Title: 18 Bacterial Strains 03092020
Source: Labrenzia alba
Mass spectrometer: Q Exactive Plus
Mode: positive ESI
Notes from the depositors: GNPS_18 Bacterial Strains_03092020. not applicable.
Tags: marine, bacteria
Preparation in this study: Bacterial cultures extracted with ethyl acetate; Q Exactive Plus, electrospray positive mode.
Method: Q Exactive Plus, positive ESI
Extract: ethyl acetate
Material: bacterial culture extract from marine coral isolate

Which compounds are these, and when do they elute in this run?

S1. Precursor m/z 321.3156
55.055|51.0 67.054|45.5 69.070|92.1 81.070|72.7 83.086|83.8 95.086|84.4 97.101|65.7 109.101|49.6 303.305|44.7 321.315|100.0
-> The ion is C22H41O+. Likely class: Fatty Acyls. (p = 1.00). RT = 8.5 min.
Peaks:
- 55.055 C4H7+
- 67.054 C5H7+
- 69.070 C5H9+
- 81.070 C6H9+
- 83.086 C6H11+
- 95.086 C7H11+
- 97.101 C7H13+
- 109.101 C8H13+
- 303.305 C22H39+ (loss of H2O)
- 321.315 C22H41O+ (precursor)

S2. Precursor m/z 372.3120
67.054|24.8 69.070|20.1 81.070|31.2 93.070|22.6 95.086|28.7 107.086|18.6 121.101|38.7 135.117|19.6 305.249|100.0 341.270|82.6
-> C21H42NO4+; most likely C21H38O4 as [M+NH4]+. No structure assigned. (p = 0.97). RT = 8.0 min.
Peaks:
- 67.054 C5H7+
- 69.070 C5H9+
- 81.070 C6H9+
- 93.070 C7H9+
- 95.086 C7H11+
- 107.086 C8H11+
- 121.101 C9H13+
- 135.117 C10H15+
- 305.249 C20H33O2+ (loss of CH9NO2)
- 341.270 C20H37O4+ (loss of CH5N)

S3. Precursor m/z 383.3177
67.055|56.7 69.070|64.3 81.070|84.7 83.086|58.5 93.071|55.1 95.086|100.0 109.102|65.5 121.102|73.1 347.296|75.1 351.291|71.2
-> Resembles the [M+H-H2O]+ spectrum of FA 18:1;O methyl ester (m/z 295.2632); the precursor differs by +C4H8O2. (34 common, 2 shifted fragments) Ion formula C23H43O4+. The scaffold is a hypothesis. RT = 8.0 min.
Peaks:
- 67.055 C5H7+
- 69.070 C5H9+
- 81.070 C6H9+
- 83.086 C6H11+
- 93.071 C7H9+
- 95.086 C7H11+
- 109.102 C8H13+
- 121.102 C9H13+
- 351.291 C22H39O3+ (loss of CH4O)

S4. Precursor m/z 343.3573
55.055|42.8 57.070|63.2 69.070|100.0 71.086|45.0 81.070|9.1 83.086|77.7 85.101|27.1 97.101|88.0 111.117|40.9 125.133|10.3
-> C22H47O2+; most likely C22H46O2 as [M+H]+. No structure assigned. Likely class: Fatty Acyls. (p = 0.94). RT = 9.0 min.
Peaks:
- 55.055 C4H7+
- 57.070 C4H9+
- 69.070 C5H9+
- 71.086 C5H11+
- 81.070 C6H9+
- 83.086 C6H11+
- 85.101 C6H13+
- 97.101 C7H13+
- 111.117 C8H15+
- 125.133 C9H17+
Ranked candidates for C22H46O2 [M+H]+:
- 1,22-Docosanediol, OCCCCCCCCCCCCCCCCCCCCCCO (6%)
- docosane-1,13-diol, CCCCCCCCCC(O)CCCCCCCCCCCCO (5%)
- CC(O)CCCCCCCCCCCCCCCCCCCCO (in silico) (3%)
- CCCCCCCCCCC(O)CCCCCCCCCCCO (in silico) (3%)
- other (83%)

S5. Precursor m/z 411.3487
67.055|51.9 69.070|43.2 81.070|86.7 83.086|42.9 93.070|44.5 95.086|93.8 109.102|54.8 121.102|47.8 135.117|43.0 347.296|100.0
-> C25H47O4+; most likely C25H46O4 as [M+H]+. No structure assigned. Likely class: Fatty Acyls. (p = 0.93). RT = 8.4 min.
Peaks:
- 67.055 C5H7+
- 69.070 C5H9+
- 81.070 C6H9+
- 83.086 C6H11+
- 93.070 C7H9+
- 95.086 C7H11+
- 109.102 C8H13+
- 121.102 C9H13+
- 135.117 C10H15+
- 347.296 C23H39O2+ (loss of C2H8O2)
Ranked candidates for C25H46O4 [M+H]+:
- COC(=O)CCCCCCCCCC=CCCCCCCCCCCC(=O)OC (in silico) (14%)
- other (86%)

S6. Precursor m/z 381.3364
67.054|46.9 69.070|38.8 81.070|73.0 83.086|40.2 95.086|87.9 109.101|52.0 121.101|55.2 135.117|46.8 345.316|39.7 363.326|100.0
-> The ion is C24H45O3+. Likely class: Fatty Acyls. (p = 0.99). RT = 8.9 min.
Peaks:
- 67.054 C5H7+
- 69.070 C5H9+
- 81.070 C6H9+
- 83.086 C6H11+
- 95.086 C7H11+
- 109.101 C8H13+
- 121.101 C9H13+
- 135.117 C10H15+
- 345.316 C24H41O+ (loss of 2 H2O)
- 363.326 C24H43O2+ (loss of H2O)

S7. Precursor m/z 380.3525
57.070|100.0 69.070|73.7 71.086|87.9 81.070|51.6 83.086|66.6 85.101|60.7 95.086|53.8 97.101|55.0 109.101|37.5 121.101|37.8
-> The ion is C24H46NO2+. This ion alone may not settle the call. (p = 0.91). RT = 8.5 min.
Peaks:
- 57.070 C4H9+
- 69.070 C5H9+
- 71.086 C5H11+
- 81.070 C6H9+
- 83.086 C6H11+
- 85.101 C6H13+
- 95.086 C7H11+
- 97.101 C7H13+
- 109.101 C8H13+
- 121.101 C9H13+

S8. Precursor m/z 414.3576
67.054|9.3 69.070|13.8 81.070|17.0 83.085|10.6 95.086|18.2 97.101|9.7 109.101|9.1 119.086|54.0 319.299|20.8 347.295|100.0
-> The ion is C24H48NO4+. (p = 1.00). RT = 8.8 min.
Peaks:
- 67.054 C5H7+
- 69.070 C5H9+
- 81.070 C6H9+
- 83.085 C6H11+
- 95.086 C7H11+
- 97.101 C7H13+
- 109.101 C8H13+
- 119.086 C9H11+
- 319.299 C22H39O+ (loss of C2H9NO3)
- 347.295 C23H39O2+ (loss of CH9NO2)

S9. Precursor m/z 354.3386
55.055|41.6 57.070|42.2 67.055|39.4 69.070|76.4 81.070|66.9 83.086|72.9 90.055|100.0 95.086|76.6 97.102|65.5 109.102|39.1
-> The ion is C22H44NO2+. (p = 1.00). RT = 8.1 min.
Peaks:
- 55.055 C4H7+
- 57.070 C4H9+
- 67.055 C5H7+
- 69.070 C5H9+
- 81.070 C6H9+
- 83.086 C6H11+
- 90.055 C3H8NO2+
- 95.086 C7H11+
- 97.102 C7H13+
- 109.102 C8H13+

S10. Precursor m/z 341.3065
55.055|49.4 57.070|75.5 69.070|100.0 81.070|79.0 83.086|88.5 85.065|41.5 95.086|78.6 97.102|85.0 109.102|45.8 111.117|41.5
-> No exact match. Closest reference: FA 22:1 ([M+H]+ 339.3258), shifted by +1.9793 (+O -CH2). (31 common, 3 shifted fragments) So [M+H]+ of C21H40O3. RT = 8.0 min.
Peaks:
- 55.055 C4H7+
- 57.070 C4H9+
- 69.070 C5H9+
- 81.070 C6H9+
- 83.086 C6H11+
- 85.065 C5H9O+
- 95.086 C7H11+
- 97.102 C7H13+
- 109.102 C8H13+
- 111.117 C8H15+

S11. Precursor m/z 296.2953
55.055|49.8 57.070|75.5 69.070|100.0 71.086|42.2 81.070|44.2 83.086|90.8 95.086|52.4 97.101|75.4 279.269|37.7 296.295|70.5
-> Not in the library, but it fragments like FA 22:1 amide offset by -42.0470 = -C3H6. (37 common, 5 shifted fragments) Likely C19H37NO, observed as [M+H]+. Probably C3H6 fewer (shorter chain); the site is not known. RT = 8.3 min.
Peaks:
- 55.055 C4H7+
- 57.070 C4H9+
- 69.070 C5H9+
- 71.086 C5H11+
- 81.070 C6H9+
- 83.086 C6H11+
- 95.086 C7H11+
- 97.101 C7H13+
- 279.269 C19H35O+ (loss of NH3)
- 296.295 C19H38NO+ (precursor)

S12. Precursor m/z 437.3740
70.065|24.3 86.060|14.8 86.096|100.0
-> Tentative composition C26H49N2O3+. Likely class: Carboxylic acids and derivatives. (p = 0.62). RT = 8.9 min.
Peaks:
- 70.065 C4H8N+
- 86.060 C4H8NO+
- 86.096 C5H12N+

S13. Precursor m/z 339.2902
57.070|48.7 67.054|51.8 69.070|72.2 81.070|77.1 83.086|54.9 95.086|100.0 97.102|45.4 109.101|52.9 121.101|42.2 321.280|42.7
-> C21H39O3+; most likely C21H40O4 as [M+H-H2O]+. No structure assigned. Likely class: Glycerolipids. (p = 0.96). RT = 8.3 min.
Peaks:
- 57.070 C4H9+
- 67.054 C5H7+
- 69.070 C5H9+
- 81.070 C6H9+
- 83.086 C6H11+
- 95.086 C7H11+
- 97.102 C7H13+
- 109.101 C8H13+
- 121.101 C9H13+
- 321.280 C21H37O2+ (loss of H2O)

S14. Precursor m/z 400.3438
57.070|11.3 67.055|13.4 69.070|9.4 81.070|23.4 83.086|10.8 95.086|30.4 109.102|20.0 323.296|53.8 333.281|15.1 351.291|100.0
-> C23H46NO4+; most likely C23H42O4 as [M+NH4]+. No structure assigned. (p = 0.99). RT = 8.1 min.
Peaks:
- 57.070 C4H9+
- 67.055 C5H7+
- 69.070 C5H9+
- 81.070 C6H9+
- 83.086 C6H11+
- 95.086 C7H11+
- 109.102 C8H13+
- 323.296 C21H39O2+ (loss of C2H7NO2)
- 351.291 C22H39O3+ (loss of CH7NO)

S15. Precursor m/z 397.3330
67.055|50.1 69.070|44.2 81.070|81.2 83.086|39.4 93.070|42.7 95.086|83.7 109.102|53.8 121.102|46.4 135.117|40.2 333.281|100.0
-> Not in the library, but it fragments like FA 22:1 offset by +58.0055 = +C2H2O2. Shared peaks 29, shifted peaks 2. That gives C24H44O4 ([M+H]+). Treat the relationship as a lead only. RT = 8.0 min.
Peaks:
- 67.055 C5H7+
- 69.070 C5H9+
- 81.070 C6H9+
- 83.086 C6H11+
- 93.070 C7H9+
- 95.086 C7H11+
- 109.102 C8H13+
- 121.102 C9H13+
- 135.117 C10H15+

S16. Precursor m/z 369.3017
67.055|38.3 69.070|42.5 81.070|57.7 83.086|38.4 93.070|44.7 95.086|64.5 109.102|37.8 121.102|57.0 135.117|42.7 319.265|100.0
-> Level 3: related to FA 20:3;O2, with +C2H6 (+30.0470 Da). 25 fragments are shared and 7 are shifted. Formula C22H40O4, [M+H]+. The scaffold is a hypothesis. RT = 8.4 min.
Peaks:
- 67.055 C5H7+
- 69.070 C5H9+
- 81.070 C6H9+
- 83.086 C6H11+
- 93.070 C7H9+
- 95.086 C7H11+
- 109.102 C8H13+
- 121.102 C9H13+
- 135.117 C10H15+

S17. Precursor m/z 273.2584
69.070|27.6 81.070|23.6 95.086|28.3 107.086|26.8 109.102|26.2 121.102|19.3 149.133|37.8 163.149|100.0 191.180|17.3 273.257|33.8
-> The ion is C20H33+. (p = 1.00). RT = 8.0 min.
Peaks:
- 69.070 C5H9+
- 81.070 C6H9+
- 95.086 C7H11+
- 107.086 C8H11+
- 109.102 C8H13+
- 121.102 C9H13+
- 149.133 C11H17+
- 163.149 C12H19+
- 191.180 C14H23+ (loss of C6H10)
- 273.257 C20H33+ (precursor)

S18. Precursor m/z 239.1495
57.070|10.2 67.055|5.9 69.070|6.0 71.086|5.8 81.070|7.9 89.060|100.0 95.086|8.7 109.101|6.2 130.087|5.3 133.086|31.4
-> The ion is C10H23O6+. (p = 0.98). RT = 8.1 min.
Peaks:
- 57.070 C4H9+
- 67.055 C5H7+
- 69.070 C5H9+
- 71.086 C5H11+
- 81.070 C6H9+
- 89.060 C4H9O2+
- 95.086 C7H11+
- 109.101 C8H13+
- 133.086 C6H13O3+
Ranked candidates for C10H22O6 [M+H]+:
- pentaethylene glycol, OCCOCCOCCOCCOCCO (30%)
- other (70%)

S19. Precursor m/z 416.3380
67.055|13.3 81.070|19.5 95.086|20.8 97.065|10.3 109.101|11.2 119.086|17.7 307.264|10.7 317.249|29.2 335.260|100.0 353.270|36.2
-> C23H46NO5+; most likely C23H42O5 as [M+NH4]+. No structure assigned. (p = 0.97). RT = 8.2 min.
Peaks:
- 67.055 C5H7+
- 81.070 C6H9+
- 95.086 C7H11+
- 97.065 C6H9O+
- 109.101 C8H13+
- 119.086 C9H11+
- 307.264 C20H35O2+
- 317.249 C21H33O2+ (loss of C2H13NO3)
- 335.260 C21H35O3+ (loss of C2H11NO2)
- 353.270 C21H37O4+ (loss of C2H9NO)

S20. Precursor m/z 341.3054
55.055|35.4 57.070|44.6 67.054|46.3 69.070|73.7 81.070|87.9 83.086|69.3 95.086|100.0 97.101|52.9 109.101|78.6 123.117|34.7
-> The ion is C21H41O3+. (p = 1.00). RT = 8.6 min.
Peaks:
- 55.055 C4H7+
- 57.070 C4H9+
- 67.054 C5H7+
- 69.070 C5H9+
- 81.070 C6H9+
- 83.086 C6H11+
- 95.086 C7H11+
- 97.101 C7H13+
- 109.101 C8H13+
- 123.117 C9H15+

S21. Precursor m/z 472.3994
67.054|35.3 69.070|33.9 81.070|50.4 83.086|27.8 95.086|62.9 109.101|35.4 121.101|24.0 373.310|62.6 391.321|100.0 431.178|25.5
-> C27H54NO5+; most likely C27H50O5 as [M+NH4]+. No structure assigned. (p = 0.97). RT = 9.1 min.
Peaks:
- 67.054 C5H7+
- 69.070 C5H9+
- 81.070 C6H9+
- 83.086 C6H11+
- 95.086 C7H11+
- 109.101 C8H13+
- 121.101 C9H13+
- 373.310 C25H41O2+ (loss of C2H13NO3)
- 391.321 C25H43O3+ (loss of C2H11NO2)

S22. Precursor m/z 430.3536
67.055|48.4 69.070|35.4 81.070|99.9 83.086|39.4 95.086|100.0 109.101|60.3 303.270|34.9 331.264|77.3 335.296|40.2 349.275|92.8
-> The ion is C24H48NO5+. (p = 1.00). RT = 8.2 min.
Peaks:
- 67.055 C5H7+
- 69.070 C5H9+
- 81.070 C6H9+
- 83.086 C6H11+
- 95.086 C7H11+
- 109.101 C8H13+
- 303.270 C21H35O+
- 331.264 C22H35O2+ (loss of C2H13NO3)
- 335.296 C22H39O2+ (loss of C2H9NO3)
- 349.275 C22H37O3+ (loss of C2H11NO2)

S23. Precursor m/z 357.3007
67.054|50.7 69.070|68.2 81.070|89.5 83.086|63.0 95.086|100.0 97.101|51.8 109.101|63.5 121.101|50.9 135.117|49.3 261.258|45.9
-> [M+H]+ of MG 18:1, C21H40O4. (p = 0.95). RT = 8.3 min.
Peaks:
- 67.054 C5H7+
- 69.070 C5H9+
- 81.070 C6H9+
- 83.086 C6H11+
- 95.086 C7H11+
- 97.101 C7H13+
- 109.101 C8H13+
- 121.101 C9H13+
- 135.117 C10H15+
- 261.258 C19H33+ (loss of C2H8O4)

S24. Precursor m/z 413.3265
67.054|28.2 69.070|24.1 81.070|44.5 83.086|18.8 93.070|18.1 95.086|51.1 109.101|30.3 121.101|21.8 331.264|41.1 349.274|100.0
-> C24H45O5+; most likely C24H44O5 as [M+H]+. No structure assigned. (p = 0.88). RT = 8.5 min.
Peaks:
- 67.054 C5H7+
- 69.070 C5H9+
- 81.070 C6H9+
- 83.086 C6H11+
- 93.070 C7H9+
- 95.086 C7H11+
- 109.101 C8H13+
- 121.101 C9H13+
- 331.264 C22H35O2+ (loss of C2H10O3)
- 349.274 C22H37O3+ (loss of C2H8O2)
Ranked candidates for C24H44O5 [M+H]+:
- CCCCCCCCCCCCCCCCC1(OC)C=CC(CC(=O)OC)OO1 (28%)
- other (72%)

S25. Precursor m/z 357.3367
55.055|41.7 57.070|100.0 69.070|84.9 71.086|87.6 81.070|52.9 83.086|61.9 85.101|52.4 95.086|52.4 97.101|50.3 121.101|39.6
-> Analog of FA 22:1; mass difference +18.0106, +H2O. (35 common, 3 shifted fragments) Ion formula C22H45O3+. Suggests water added: a hydrated form, or a less dehydrated ion of the same compound. The scaffold is a hypothesis. RT = 8.5 min.
Peaks:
- 55.055 C4H7+
- 57.070 C4H9+
- 69.070 C5H9+
- 71.086 C5H11+
- 81.070 C6H9+
- 83.086 C6H11+
- 85.101 C6H13+
- 95.086 C7H11+
- 97.101 C7H13+
- 121.101 C9H13+

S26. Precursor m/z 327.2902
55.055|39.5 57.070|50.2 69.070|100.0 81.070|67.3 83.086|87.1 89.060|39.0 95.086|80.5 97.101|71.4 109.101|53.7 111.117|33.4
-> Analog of Methyl 12-hydroxyoctadecanoate (CCCCCCC(O)CCCCCCCCCCC(=O)OC); mass difference +12.0000, +C. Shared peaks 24, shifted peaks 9. So [M+H]+ of C20H38O3. Treat the relationship as a lead only. RT = 8.3 min.
Peaks:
- 55.055 C4H7+
- 57.070 C4H9+
- 69.070 C5H9+
- 81.070 C6H9+
- 83.086 C6H11+
- 95.086 C7H11+
- 97.101 C7H13+
- 109.101 C8H13+
- 111.117 C8H15+

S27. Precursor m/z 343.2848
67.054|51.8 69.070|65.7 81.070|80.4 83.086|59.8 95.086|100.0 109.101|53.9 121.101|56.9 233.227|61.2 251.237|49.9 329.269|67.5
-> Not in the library, but it fragments like MG 18:1 offset by -14.0157 = -CH2. (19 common, 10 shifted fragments) Likely C20H38O4, observed as [M+H]+. Probably one CH2 fewer (demethylated form or lower homolog); the site is not known. The formula is firmer than the structure. RT = 8.7 min.
Peaks:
- 67.054 C5H7+
- 69.070 C5H9+
- 81.070 C6H9+
- 83.086 C6H11+
- 95.086 C7H11+
- 109.101 C8H13+
- 121.101 C9H13+
- 233.227 C17H29+
- 251.237 C17H31O+ (loss of C3H8O3)

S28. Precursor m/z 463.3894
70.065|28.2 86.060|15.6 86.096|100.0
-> The ion is C28H51N2O3+. Likely class: Carboxylic acids and derivatives. (p = 0.99). RT = 9.0 min.
Peaks:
- 70.065 C4H8N+
- 86.060 C4H8NO+
- 86.096 C5H12N+

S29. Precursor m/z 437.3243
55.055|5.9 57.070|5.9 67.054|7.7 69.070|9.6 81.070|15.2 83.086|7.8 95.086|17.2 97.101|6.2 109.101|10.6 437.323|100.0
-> The ion is C24H46NaO5+. This ion alone may not settle the call. (p = 0.95). RT = 8.7 min.
Peaks:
- 55.055 C4H7+
- 57.070 C4H9+
- 67.054 C5H7+
- 69.070 C5H9+
- 81.070 C6H9+
- 83.086 C6H11+
- 95.086 C7H11+
- 97.101 C7H13+
- 109.101 C8H13+
- 437.323 C24H46NaO5+ (precursor)

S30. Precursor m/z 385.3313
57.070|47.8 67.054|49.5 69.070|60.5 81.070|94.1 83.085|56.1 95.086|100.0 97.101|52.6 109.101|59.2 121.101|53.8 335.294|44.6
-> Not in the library, but it fragments like Methyl 12-hydroxyoctadecanoate (CCCCCCC(O)CCCCCCCCCCC(=O)OC) offset by +70.0419 = +C4H6O. (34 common, 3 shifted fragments) That gives C23H44O4 ([M+H]+). RT = 9.1 min.
Peaks:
- 57.070 C4H9+
- 67.054 C5H7+
- 69.070 C5H9+
- 81.070 C6H9+
- 83.085 C6H11+
- 95.086 C7H11+
- 97.101 C7H13+
- 109.101 C8H13+
- 121.101 C9H13+
- 335.294 C22H39O2+ (loss of CH6O2)

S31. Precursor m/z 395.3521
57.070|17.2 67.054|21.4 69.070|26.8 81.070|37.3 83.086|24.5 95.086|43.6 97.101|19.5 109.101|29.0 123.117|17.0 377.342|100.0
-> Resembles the [M+H]+ spectrum of FA 22:1 (m/z 339.3258); the precursor differs by +C3H4O. (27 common, 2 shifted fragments) That gives C25H46O3 ([M+H]+). The link is tentative. RT = 8.9 min.
Peaks:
- 57.070 C4H9+
- 67.054 C5H7+
- 69.070 C5H9+
- 81.070 C6H9+
- 83.086 C6H11+
- 95.086 C7H11+
- 97.101 C7H13+
- 109.101 C8H13+
- 123.117 C9H15+
- 377.342 C25H45O2+ (loss of H2O)

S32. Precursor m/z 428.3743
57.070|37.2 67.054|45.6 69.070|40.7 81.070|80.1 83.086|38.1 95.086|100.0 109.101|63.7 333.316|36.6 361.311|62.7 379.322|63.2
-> The ion is C25H50NO4+. (p = 1.00). RT = 8.3 min.
Peaks:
- 57.070 C4H9+
- 67.054 C5H7+
- 69.070 C5H9+
- 81.070 C6H9+
- 83.086 C6H11+
- 95.086 C7H11+
- 109.101 C8H13+
- 333.316 C23H41O+ (loss of C2H9NO3)
- 361.311 C24H41O2+ (loss of CH9NO2)
- 379.322 C24H43O3+ (loss of CH7NO)
